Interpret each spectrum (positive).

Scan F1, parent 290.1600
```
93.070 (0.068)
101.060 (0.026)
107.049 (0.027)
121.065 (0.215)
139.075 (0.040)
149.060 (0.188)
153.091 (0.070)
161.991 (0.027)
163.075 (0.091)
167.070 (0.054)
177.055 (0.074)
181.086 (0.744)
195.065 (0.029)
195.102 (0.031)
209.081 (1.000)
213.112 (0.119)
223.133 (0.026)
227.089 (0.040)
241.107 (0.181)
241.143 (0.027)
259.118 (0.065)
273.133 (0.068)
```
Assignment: Likely formula C13H20O6 ([M+NH4]+, ion C13H24NO6+). Estimated probability 0.99. Retention time: 7.6 min.
Ranked candidates for C13H20O6 [M+NH4]+: trimethyl hept-4-ene-1,1,7-tricarboxylate, COC(=O)CCC=CCCC(C(=O)OC)C(=O)OC (11%); C=C(C(=O)OC)C(CCCCC(=O)OC)C(=O)OC (in silico) (3%); none of these (86%)
Peaks: 93.070: C7H9+; 121.065: C8H9O+; 139.075: C8H11O2+; 149.060: C9H9O2+; 153.091: C9H13O2+; 163.075: C10H11O2+; 177.055: C10H9O3+; 181.086: C10H13O3+; 209.081: C11H13O4+; 213.112: C11H17O4+; 241.107: C12H17O5+; 259.118: C12H19O6+; 273.133: C13H21O6+

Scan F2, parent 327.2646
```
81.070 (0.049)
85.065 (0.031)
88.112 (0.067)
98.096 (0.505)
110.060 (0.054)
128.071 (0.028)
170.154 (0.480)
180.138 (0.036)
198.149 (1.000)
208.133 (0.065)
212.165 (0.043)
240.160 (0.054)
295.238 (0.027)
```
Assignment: Likely formula C18H34N2O3 ([M+H]+, ion C18H35N2O3+). Estimated probability 0.89. Retention time: 7.5 min.
Peaks: 81.070: C6H9+; 88.112: C5H14N+; 98.096: C6H12N+; 110.060: C6H8NO+; 170.154: C10H20NO+; 198.149: C11H20NO2+; 212.165: C12H22NO2+; 240.160: C13H22NO3+

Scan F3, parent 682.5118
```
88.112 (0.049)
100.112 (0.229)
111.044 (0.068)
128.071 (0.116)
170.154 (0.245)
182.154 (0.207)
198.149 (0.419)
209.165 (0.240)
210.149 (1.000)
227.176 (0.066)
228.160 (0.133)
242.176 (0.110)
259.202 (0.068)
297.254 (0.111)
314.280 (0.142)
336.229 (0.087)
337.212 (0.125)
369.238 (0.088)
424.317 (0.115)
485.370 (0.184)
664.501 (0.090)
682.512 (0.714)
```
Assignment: Likely formula C36H67N5O7 ([M+H]+, ion C36H68N5O7+). Estimated probability 0.93. Retention time: 7.4 min.
Peaks: 88.112: C5H14N+; 100.112: C6H14N+; 111.044: C6H7O2+; 128.071: C6H10NO2+; 170.154: C10H20NO+; 182.154: C11H20NO+; 198.149: C11H20NO2+; 209.165: C12H21N2O+; 210.149: C12H20NO2+; 227.176: C12H23N2O2+; 228.160: C12H22NO3+; 242.176: C13H24NO3+; 259.202: C13H27N2O3+; 297.254: C17H33N2O2+; 314.280: C17H36N3O2+; 336.229: C18H30N3O3+; 337.212: C18H29N2O4+; 369.238: C19H33N2O5+; 424.317: C23H42N3O4+; 485.370: C25H49N4O5+; 664.501: C36H66N5O6+; 682.512: C36H68N5O7+ (precursor)

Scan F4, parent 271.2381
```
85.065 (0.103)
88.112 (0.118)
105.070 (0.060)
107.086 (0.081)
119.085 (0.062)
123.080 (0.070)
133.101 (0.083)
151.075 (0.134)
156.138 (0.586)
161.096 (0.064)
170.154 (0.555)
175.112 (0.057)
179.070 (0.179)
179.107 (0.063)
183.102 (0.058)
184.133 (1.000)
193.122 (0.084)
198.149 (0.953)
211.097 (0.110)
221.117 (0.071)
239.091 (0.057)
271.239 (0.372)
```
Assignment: Likely formula C15H30N2O2 ([M+H]+, ion C15H31N2O2+). Estimated probability 0.95. Retention time: 7.4 min.
Peaks: 85.065: C5H9O+; 88.112: C5H14N+; 105.070: C8H9+; 107.086: C8H11+; 119.085: C9H11+; 123.080: C8H11O+; 133.101: C10H13+; 156.138: C9H18NO+; 170.154: C10H20NO+; 184.133: C10H18NO2+; 198.149: C11H20NO2+; 271.239: C15H31N2O2+ (precursor)

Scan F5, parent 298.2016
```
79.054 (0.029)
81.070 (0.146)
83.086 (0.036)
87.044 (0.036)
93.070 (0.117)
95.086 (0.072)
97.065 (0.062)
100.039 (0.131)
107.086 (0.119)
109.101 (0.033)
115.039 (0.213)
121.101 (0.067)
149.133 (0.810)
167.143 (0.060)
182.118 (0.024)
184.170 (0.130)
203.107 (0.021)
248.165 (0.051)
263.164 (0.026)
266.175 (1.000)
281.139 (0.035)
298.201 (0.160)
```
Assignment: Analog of FA 11:1 amide of valine; mass difference +13.9793, +O -H2. Ion C16H28NO4+, neutral C16H27NO4. Most simply CH2 oxidized to a carbonyl, position undetermined. Treat the relationship as a lead only. Retention time: 7.5 min.
Peaks: 79.054: C6H7+; 81.070: C6H9+; 83.086: C6H11+; 93.070: C7H9+; 95.086: C7H11+; 97.065: C6H9O+; 100.039: C4H6NO2+; 107.086: C8H11+; 109.101: C8H13+; 115.039: C5H7O3+; 121.101: C9H13+; 149.133: C11H17+; 167.143: C11H19O+; 263.164: C16H23O3+; 266.175: C15H24NO3+; 298.201: C16H28NO4+ (precursor)

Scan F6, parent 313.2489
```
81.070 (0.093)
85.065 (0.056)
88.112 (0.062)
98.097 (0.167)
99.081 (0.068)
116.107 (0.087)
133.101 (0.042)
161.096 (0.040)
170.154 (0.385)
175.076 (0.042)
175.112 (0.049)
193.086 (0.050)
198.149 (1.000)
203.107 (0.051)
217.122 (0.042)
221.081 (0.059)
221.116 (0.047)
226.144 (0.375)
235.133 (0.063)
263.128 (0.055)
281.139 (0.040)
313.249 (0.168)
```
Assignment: Likely formula C17H32N2O3 ([M+H]+, ion C17H33N2O3+). Estimated probability 0.82. Retention time: 7.5 min.
Ranked candidates for C17H32N2O3 [M+H]+: CCCCCNC(=O)CCCCC(=O)NCCCCCC=O (in silico) (11%); none of these (89%)
Peaks: 81.070: C6H9+; 85.065: C5H9O+; 88.112: C5H14N+; 98.097: C6H12N+; 99.081: C6H11O+; 116.107: C6H14NO+; 133.101: C10H13+; 161.096: C11H13O+; 170.154: C10H20NO+; 198.149: C11H20NO2+; 226.144: C12H20NO3+; 313.249: C17H33N2O3+ (precursor)

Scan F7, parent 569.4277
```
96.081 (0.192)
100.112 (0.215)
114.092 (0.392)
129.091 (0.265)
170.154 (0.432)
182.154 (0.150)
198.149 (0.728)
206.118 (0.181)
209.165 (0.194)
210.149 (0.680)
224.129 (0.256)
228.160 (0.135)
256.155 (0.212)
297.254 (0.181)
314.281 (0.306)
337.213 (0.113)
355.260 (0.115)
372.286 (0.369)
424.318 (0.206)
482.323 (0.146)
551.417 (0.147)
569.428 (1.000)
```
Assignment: Likely formula C30H56N4O6 ([M+H]+, ion C30H57N4O6+). Class: Fatty Acyls. Estimated probability 0.99. Retention time: 7.5 min.
Peaks: 96.081: C6H10N+; 100.112: C6H14N+; 114.092: C6H12NO+; 129.091: C7H13O2+; 170.154: C10H20NO+; 182.154: C11H20NO+; 198.149: C11H20NO2+; 206.118: C12H16NO2+; 209.165: C12H21N2O+; 210.149: C12H20NO2+; 224.129: C12H18NO3+; 228.160: C12H22NO3+; 256.155: C13H22NO4+; 297.254: C17H33N2O2+; 314.281: C17H36N3O2+; 337.213: C18H29N2O4+; 355.260: C19H35N2O4+; 372.286: C19H38N3O4+; 424.318: C23H42N3O4+; 482.323: C25H44N3O6+; 551.417: C30H55N4O5+; 569.428: C30H57N4O6+ (precursor)

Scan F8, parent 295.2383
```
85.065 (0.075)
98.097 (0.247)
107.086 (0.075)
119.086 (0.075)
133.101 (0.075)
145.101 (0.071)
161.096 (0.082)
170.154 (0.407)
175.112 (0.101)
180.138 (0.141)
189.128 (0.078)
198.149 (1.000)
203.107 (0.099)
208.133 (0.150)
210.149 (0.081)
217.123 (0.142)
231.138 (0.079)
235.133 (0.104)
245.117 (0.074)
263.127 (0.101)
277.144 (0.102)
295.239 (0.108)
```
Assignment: Composition C17H31N2O2+; not identified further. Estimated probability 0.91. Retention time: 7.5 min.
Peaks: 85.065: C5H9O+; 98.097: C6H12N+; 107.086: C8H11+; 119.086: C9H11+; 133.101: C10H13+; 145.101: C11H13+; 161.096: C11H13O+; 170.154: C10H20NO+; 180.138: C11H18NO+; 198.149: C11H20NO2+; 208.133: C12H18NO2+; 210.149: C12H20NO2+; 295.239: C17H31N2O2+ (precursor)

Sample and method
Source given for the study: environmental samples
Instrument: Q Exactive
Study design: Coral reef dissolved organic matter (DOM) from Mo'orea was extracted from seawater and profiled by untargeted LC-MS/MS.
Material: seawater DOM (PPL extract)
Method: Q Exactive LC-MS/MS, PPL extract
Setting: coral reef, Mo'orea
Title: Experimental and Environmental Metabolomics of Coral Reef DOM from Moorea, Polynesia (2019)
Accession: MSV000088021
